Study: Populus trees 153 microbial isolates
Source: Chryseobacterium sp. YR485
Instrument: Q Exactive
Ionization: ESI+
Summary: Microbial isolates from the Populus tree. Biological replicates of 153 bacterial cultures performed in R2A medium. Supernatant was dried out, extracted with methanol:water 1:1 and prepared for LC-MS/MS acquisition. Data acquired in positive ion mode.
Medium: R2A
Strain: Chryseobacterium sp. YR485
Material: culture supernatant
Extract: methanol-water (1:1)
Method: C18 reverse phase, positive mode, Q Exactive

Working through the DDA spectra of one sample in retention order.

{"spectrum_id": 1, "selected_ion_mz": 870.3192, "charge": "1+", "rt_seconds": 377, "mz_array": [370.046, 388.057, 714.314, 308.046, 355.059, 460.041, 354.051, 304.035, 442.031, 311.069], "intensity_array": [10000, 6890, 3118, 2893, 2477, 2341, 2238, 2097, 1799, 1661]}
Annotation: No annotation.

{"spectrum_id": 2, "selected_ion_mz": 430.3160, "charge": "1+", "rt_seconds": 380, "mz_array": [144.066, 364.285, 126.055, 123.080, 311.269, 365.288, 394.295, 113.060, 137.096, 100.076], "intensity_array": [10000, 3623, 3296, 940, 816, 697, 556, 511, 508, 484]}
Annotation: The ion is C23H44NO6+. Estimated probability 1.00.
Peak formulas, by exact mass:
- 100.076 C5H10NO+
- 113.060 C6H9O2+
- 123.080 C8H11O+
- 126.055 C6H8NO2+
- 137.096 C9H13O+
- 144.066 C6H10NO3+
- 364.285 C22H38NO3+ (loss of CH6O3)
- 394.295 C23H40NO4+ (loss of 2 H2O)

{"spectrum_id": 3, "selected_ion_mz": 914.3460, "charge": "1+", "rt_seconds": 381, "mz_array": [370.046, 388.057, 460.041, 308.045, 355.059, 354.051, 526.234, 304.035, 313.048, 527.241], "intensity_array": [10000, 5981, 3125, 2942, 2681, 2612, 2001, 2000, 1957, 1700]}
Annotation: No confident match or formula.

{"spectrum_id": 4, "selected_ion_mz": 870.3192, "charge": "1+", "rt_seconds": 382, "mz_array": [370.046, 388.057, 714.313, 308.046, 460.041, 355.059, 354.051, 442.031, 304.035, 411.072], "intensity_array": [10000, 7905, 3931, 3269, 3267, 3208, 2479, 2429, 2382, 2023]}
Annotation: No annotation.

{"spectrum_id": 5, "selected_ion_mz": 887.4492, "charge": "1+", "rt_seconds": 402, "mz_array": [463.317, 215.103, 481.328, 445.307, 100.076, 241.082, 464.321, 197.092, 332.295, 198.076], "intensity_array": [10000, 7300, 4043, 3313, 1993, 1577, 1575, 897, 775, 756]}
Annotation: No annotation.

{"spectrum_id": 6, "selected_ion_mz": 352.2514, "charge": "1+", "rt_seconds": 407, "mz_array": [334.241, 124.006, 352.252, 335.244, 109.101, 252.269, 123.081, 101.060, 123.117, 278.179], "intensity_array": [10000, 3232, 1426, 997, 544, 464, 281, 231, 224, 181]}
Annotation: Ion C17H38NO4S+, likely [M+H]+ of C17H37NO4S; structure open. Likely class: Organic sulfonic acids and derivatives. Estimated probability 0.96.
Peak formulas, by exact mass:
- 109.101 C8H13+
- 124.006 C2H6NO3S+
- 252.269 C17H34N+ (loss of H4O4S)
- 334.241 C17H36NO3S+ (loss of H2O)
- 352.252 C17H38NO4S+ precursor
Possible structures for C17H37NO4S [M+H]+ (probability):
- Capnine, CC(C)CCCCCCCCCCCC(O)C(N)CS(=O)(=O)O, p=0.30
- CCCCCCCCCCCCCCC(O)C(N)CS(=O)(=O)O (in silico), p=0.08
- other, p=0.62

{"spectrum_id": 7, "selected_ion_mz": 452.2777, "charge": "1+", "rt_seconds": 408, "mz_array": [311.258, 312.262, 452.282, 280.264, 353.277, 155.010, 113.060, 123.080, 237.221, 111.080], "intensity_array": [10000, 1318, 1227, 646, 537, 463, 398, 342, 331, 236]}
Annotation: lysophosphatidylethanolamine; LPE 16:1; C21H42NO7P; [M+H]+. The chain is known only by its carbons and double bonds.
Peak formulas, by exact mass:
- 155.010 C3H8O5P+
- 280.264 C18H34NO+
- 311.258 C19H35O3+
- 452.282 C21H43NO7P+ precursor

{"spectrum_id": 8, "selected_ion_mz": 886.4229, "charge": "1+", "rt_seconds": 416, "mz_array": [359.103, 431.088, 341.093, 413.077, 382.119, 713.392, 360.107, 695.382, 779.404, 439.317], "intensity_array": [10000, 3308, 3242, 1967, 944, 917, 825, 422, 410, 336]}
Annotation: No annotation.

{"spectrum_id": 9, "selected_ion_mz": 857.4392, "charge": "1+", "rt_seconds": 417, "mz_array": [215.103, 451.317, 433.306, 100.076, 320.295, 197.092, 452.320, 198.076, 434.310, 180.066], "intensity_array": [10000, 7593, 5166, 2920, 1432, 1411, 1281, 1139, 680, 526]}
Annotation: No annotation.

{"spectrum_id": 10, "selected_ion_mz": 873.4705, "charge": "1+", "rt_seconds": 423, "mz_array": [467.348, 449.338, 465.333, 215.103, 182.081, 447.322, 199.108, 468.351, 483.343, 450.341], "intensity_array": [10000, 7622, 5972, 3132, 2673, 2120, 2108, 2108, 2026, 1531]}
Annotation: Not annotated.

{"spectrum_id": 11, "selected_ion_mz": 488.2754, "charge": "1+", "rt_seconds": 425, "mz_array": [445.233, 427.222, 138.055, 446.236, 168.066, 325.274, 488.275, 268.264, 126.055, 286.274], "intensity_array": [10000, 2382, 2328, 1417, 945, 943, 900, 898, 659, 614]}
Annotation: Ion C22H44NNaO7P+, likely [M+Na]+ of C22H44NO7P; structure open. Likely class: Glycerophospholipids. Estimated probability 0.94.
Peak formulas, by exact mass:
- 126.055 C6H8NO2+
- 138.055 C7H8NO2+
- 168.066 C8H10NO3+
- 268.264 C17H34NO+
- 286.274 C17H36NO2+
- 325.274 C20H37O3+
- 427.222 C20H37NaO6P+ (loss of C2H7NO)
- 445.233 C20H39NaO7P+ (loss of C2H5N)
- 488.275 C22H44NNaO7P+ precursor

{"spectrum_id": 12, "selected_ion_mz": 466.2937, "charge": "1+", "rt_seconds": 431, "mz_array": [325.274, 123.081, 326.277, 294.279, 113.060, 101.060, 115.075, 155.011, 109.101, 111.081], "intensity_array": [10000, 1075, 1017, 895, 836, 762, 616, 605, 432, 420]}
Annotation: lysophosphatidylethanolamine; LPE 17:1; C22H44NO7P; [M+H]+.
Peak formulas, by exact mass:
- 101.060 C5H9O2+
- 109.101 C8H13+
- 111.081 C7H11O+
- 113.060 C6H9O2+
- 115.075 C6H11O2+
- 123.081 C8H11O+
- 155.011 C3H8O5P+
- 294.279 C19H36NO+
- 325.274 C20H37O3+

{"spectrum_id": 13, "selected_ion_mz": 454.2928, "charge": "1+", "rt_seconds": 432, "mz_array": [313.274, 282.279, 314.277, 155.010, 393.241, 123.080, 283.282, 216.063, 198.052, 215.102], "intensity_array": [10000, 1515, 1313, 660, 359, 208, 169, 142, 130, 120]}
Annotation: Lipid: LPE 16:0 (C21H44NO7P, [M+H]+).
Peak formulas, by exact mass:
- 155.010 C3H8O5P+
- 282.279 C18H36NO+
- 313.274 C19H37O3+

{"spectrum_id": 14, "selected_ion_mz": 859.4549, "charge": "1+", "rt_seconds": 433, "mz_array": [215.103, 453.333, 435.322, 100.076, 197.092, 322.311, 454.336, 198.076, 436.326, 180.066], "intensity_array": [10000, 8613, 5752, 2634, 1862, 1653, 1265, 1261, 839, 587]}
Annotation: No confident match or formula.

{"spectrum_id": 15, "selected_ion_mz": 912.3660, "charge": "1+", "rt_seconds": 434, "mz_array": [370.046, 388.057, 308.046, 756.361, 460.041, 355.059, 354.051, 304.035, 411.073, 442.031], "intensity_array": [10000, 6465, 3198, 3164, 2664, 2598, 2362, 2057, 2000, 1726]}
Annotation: Not annotated.

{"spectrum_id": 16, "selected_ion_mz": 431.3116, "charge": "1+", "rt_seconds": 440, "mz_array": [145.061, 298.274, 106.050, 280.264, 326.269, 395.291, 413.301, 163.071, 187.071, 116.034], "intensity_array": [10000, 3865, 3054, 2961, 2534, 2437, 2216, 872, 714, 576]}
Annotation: Ion C22H43N2O6+, likely [M+H]+ of C22H42N2O6; structure open. Likely class: Carboxylic acids and derivatives. Estimated probability 0.97.
Peak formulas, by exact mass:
- 106.050 C3H8NO3+
- 116.034 C4H6NO3+
- 145.061 C5H9N2O3+
- 163.071 C5H11N2O4+
- 187.071 C7H11N2O4+
- 280.264 C18H34NO+
- 298.274 C18H36NO2+
- 326.269 C19H36NO3+
- 395.291 C22H39N2O4+ (loss of 2 H2O)
- 413.301 C22H41N2O5+ (loss of H2O)
Possible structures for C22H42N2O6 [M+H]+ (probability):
- N-3-hydroxy-13-methyl-hexadecanoyl glycyl-serine, CC(C)CCCCCCCCCCCC(O)CC(=O)NCC(=O)NC(CO)C(=O)O, p=0.30
- CCCCCCCCCCCCCCC(O)CC(=O)NCC(=O)NC(CO)C(=O)O (in silico), p=0.03
- CCCC(C)CCCCCCCCCC(O)CC(=O)NCC(=O)NC(CO)C(=O)O, p=0.03
- other, p=0.64

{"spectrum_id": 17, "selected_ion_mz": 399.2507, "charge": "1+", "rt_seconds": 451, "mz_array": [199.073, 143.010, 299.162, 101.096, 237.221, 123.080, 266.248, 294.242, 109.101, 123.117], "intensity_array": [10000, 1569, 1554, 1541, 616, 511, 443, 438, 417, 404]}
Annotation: Formula C18H39O7P, ion [M+H]+. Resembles Tri(butoxyethyl)phosphate (CCCCOCCOP(=O)(OCCOCCCC)OCCOCCCC) but not peak for peak; possibly an isomer. Class: Organic phosphoric acids and derivatives.
Peak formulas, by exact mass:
- 143.010 C2H8O5P+
- 199.073 C6H16O5P+
- 299.162 C12H28O6P+

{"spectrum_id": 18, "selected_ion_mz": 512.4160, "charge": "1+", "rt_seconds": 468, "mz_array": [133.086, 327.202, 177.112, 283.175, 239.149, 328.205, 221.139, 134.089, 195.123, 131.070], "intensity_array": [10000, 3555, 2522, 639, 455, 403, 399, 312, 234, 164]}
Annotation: Ion C26H58NO8+, likely [M+NH4]+ of C26H54O8; structure open. Likely class: Organooxygen compounds. Estimated probability 0.96.
Peak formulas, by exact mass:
- 133.086 C6H13O3+
- 177.112 C8H17O4+
- 239.149 C10H23O6+
- 283.175 C12H27O7+
- 327.202 C14H31O8+
Possible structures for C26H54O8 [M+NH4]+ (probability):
- Dodecylheptaglycol, CCCCCCCCCCCCOCCOCCOCCOCCOCCOCCOCCO, p=0.38
- CCCCCCCCCCC(C)OCCOCCOCCOCCOCCOCCOCCO (in silico), p=0.04
- CCCCCCCC(CCCC)OCCOCCOCCOCCOCCOCCOCCO, p=0.04
- other, p=0.54

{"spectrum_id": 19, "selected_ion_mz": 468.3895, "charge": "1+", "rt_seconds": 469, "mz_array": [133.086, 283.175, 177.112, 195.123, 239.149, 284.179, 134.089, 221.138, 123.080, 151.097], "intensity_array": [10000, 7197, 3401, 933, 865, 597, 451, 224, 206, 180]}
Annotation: Ion C24H54NO7+, likely [M+NH4]+ of C24H50O7; structure open. Likely class: Organooxygen compounds. Estimated probability 0.96.
Peak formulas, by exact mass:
- 195.123 C8H19O5+
- 239.149 C10H23O6+
- 283.175 C12H27O7+
Possible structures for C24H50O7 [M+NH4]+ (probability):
- Hexaethylene glycol monododecyl ether, CCCCCCCCCCCCOCCOCCOCCOCCOCCOCCO, p=0.30
- CCCCCCCCCCC(C)OCCOCCOCCOCCOCCOCCO (in silico), p=0.07
- CC(C)CC(C)CC(CC(C)C)OCCOCCOCCOCCOCCOCCO, p=0.07
- other, p=0.56

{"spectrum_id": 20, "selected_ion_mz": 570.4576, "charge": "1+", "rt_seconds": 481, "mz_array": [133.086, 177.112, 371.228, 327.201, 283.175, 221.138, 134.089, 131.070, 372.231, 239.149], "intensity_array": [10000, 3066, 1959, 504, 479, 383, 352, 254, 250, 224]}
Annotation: Ion C29H64NO9+, likely [M+NH4]+ of C29H60O9; structure open. Likely class: Organooxygen compounds. Estimated probability 0.92.
Peak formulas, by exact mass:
- 133.086 C6H13O3+
- 177.112 C8H17O4+
- 283.175 C12H27O7+
- 327.201 C14H31O8+
- 371.228 C16H35O9+
Possible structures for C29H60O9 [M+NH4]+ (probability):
- CCCCCCCCCCCC(C)OCCOCCOCCOCCOCCOCCOCCOCCO, p=0.27
- CCCCCCCCCCCCCOCCOCCOCCOCCOCCOCCOCCOCCO, p=0.18
- other, p=0.55

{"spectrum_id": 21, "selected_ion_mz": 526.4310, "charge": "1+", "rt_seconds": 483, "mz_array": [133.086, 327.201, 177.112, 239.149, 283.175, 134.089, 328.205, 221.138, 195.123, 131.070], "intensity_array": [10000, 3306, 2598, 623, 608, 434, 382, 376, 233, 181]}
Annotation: Ion C27H60NO8+, likely [M+NH4]+ of C27H56O8; structure open. Likely class: Organooxygen compounds. Estimated probability 0.98.
Peak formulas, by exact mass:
- 239.149 C10H23O6+
- 283.175 C12H27O7+
- 327.201 C14H31O8+
Possible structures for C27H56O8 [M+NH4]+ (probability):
- CCCCCCCCCCCCCOCCOCCOCCOCCOCCOCCOCCO, p=0.17
- CCCCCCCCCCCC(C)OCCOCCOCCOCCOCCOCCOCCO (in silico), p=0.09
- other, p=0.74

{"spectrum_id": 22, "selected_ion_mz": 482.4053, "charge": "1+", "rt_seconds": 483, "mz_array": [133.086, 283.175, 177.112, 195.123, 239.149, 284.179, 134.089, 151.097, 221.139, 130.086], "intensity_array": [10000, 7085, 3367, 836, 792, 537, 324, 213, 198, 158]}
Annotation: Ion C25H56NO7+, likely [M+NH4]+ of C25H52O7; structure open. Likely class: Organooxygen compounds. Estimated probability 0.90.
Peak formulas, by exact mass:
- 195.123 C8H19O5+
- 239.149 C10H23O6+
- 283.175 C12H27O7+
Possible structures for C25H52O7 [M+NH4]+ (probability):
- CCCCCCCCCCCCCOCCOCCOCCOCCOCCOCCO, p=0.24
- CCCCCCCCCCCC(C)OCCOCCOCCOCCOCCOCCO (in silico), p=0.08
- other, p=0.68

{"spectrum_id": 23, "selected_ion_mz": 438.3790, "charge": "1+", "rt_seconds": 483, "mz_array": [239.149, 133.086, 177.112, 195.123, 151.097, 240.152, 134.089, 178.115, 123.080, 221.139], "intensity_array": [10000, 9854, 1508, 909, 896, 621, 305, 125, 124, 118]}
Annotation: Ion C23H52NO6+, likely [M+NH4]+ of C23H48O6; structure open. Likely class: Organooxygen compounds. Estimated probability 0.92.
Peak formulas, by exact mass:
- 151.097 C6H15O4+
- 195.123 C8H19O5+
- 239.149 C10H23O6+
Possible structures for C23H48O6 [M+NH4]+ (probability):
- 2-[2-[2-[2-(2-tridecoxyethoxy)ethoxy]ethoxy]ethoxy]ethanol, CCCCCCCCCCCCCOCCOCCOCCOCCOCCO, p=0.13
- CCCCCCCCCCCC(C)OCCOCCOCCOCCOCCO (in silico), p=0.12
- other, p=0.75

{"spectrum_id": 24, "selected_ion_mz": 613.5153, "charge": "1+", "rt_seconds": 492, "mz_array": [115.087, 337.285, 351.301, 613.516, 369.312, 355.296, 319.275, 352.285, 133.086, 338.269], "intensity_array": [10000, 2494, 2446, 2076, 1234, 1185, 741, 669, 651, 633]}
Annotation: Ion C35H69N2O6+, likely [M+H]+ of C35H68N2O6; structure open. Likely class: Carboxylic acids and derivatives. Estimated probability 0.97.
Peak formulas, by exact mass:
- 115.087 C5H11N2O+
- 319.275 C20H35N2O+
- 337.285 C20H37N2O2+
- 338.269 C20H36NO3+
- 351.301 C21H39N2O2+
- 352.285 C21H38NO3+
- 355.296 C20H39N2O3+
- 369.312 C21H41N2O3+
- 613.516 C35H69N2O6+ precursor
Possible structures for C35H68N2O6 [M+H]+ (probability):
- CC(C)CCCCCCCCCC(O)CC(=O)OC(CCCCCCCCCC(C)C)CC(=O)NC(CCCN)C(=O)O (in silico), p=0.14
- other, p=0.86

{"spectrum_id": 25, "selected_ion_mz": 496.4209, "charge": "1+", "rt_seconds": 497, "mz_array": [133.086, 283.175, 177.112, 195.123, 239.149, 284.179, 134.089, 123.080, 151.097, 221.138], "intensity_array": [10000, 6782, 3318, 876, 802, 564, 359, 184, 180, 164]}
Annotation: Ion C26H58NO7+, likely [M+NH4]+ of C26H54O7; structure open. Estimated probability 0.96.
Peak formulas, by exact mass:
- 195.123 C8H19O5+
- 239.149 C10H23O6+
- 283.175 C12H27O7+
Possible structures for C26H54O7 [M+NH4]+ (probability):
- 3,6,9,12,15,18-Hexaoxadotriacontan-1-ol, CCCCCCCCCCCCCCOCCOCCOCCOCCOCCOCCO, p=0.43
- CCCCCCCCCCCCC(C)OCCOCCOCCOCCOCCOCCO (in silico), p=0.07
- other, p=0.50

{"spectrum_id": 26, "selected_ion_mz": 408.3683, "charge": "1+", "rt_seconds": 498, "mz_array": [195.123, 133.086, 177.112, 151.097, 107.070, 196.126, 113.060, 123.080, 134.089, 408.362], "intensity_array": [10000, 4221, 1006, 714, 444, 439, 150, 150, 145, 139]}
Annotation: Ion C22H50NO5+, likely [M+NH4]+ of C22H46O5; structure open. Estimated probability 0.91.
Peak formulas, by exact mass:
- 107.070 C4H11O3+
- 151.097 C6H15O4+
- 195.123 C8H19O5+
Possible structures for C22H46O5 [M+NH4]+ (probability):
- 2-[2-[2-(2-tetradecoxyethoxy)ethoxy]ethoxy]ethanol, CCCCCCCCCCCCCCOCCOCCOCCOCCO, p=0.47
- CCCCCCCCCCC(C)CCOCCOCCOCCOCCO (in silico), p=0.03
- other, p=0.50

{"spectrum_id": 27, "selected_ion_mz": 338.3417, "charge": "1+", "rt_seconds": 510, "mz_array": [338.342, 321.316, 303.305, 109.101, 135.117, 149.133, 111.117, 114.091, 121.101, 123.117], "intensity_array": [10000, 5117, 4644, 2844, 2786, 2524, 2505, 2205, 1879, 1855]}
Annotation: Level 3: C22H43NO | [M+H]+ | FA 22:1 amide or isomer. The chain is known only by its carbons and double bonds.
Peak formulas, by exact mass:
- 109.101 C8H13+
- 111.117 C8H15+
- 114.091 C6H12NO+
- 121.101 C9H13+
- 123.117 C9H15+
- 135.117 C10H15+
- 149.133 C11H17+
- 303.305 C22H39+ (loss of H2O + NH3)
- 321.316 C22H41O+ (loss of NH3)
- 338.342 C22H44NO+ precursor

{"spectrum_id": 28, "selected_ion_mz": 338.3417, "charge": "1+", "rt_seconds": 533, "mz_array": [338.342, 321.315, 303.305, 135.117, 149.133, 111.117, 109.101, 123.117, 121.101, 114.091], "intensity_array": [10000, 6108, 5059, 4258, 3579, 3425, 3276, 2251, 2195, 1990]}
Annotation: Level 3: C22H43NO | [M+H]+ | FA 22:1 amide or isomer. The chain is known only by its carbons and double bonds.
Peak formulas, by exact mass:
- 109.101 C8H13+
- 111.117 C8H15+
- 114.091 C6H12NO+
- 121.101 C9H13+
- 123.117 C9H15+
- 135.117 C10H15+
- 149.133 C11H17+
- 303.305 C22H39+ (loss of H2O + NH3)
- 321.315 C22H41O+ (loss of NH3)
- 338.342 C22H44NO+ precursor

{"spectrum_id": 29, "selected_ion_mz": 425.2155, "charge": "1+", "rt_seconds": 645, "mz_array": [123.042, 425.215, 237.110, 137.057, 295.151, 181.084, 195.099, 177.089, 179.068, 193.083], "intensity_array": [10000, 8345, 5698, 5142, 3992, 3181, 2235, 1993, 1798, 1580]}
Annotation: Ion C20H34NaO8+, likely [M+Na]+ of C20H34O8; structure open. Estimated probability 0.91.
Peak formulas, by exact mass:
- 123.042 C5H8NaO2+
- 137.057 C6H10NaO2+
- 177.089 C9H14NaO2+
- 179.068 C8H12NaO3+
- 181.084 C8H14NaO3+
- 193.083 C9H14NaO3+
- 195.099 C9H16NaO3+
- 237.110 C11H18NaO4+
- 295.151 C14H24NaO5+
- 425.215 C20H34NaO8+ precursor

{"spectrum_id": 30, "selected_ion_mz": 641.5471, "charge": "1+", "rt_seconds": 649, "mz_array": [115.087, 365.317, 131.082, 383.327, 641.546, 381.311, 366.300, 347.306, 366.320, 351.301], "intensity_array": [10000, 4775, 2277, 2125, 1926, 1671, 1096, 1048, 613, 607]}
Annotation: Ion C37H73N2O6+, likely [M+H]+ of C37H72N2O6; structure open. Likely class: Carboxylic acids and derivatives. Estimated probability 0.98.
Peak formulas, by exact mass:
- 115.087 C5H11N2O+
- 131.082 C5H11N2O2+
- 347.306 C22H39N2O+
- 351.301 C21H39N2O2+
- 365.317 C22H41N2O2+
- 366.300 C22H40NO3+
- 381.311 C22H41N2O3+
- 383.327 C22H43N2O3+
- 641.546 C37H73N2O6+ precursor
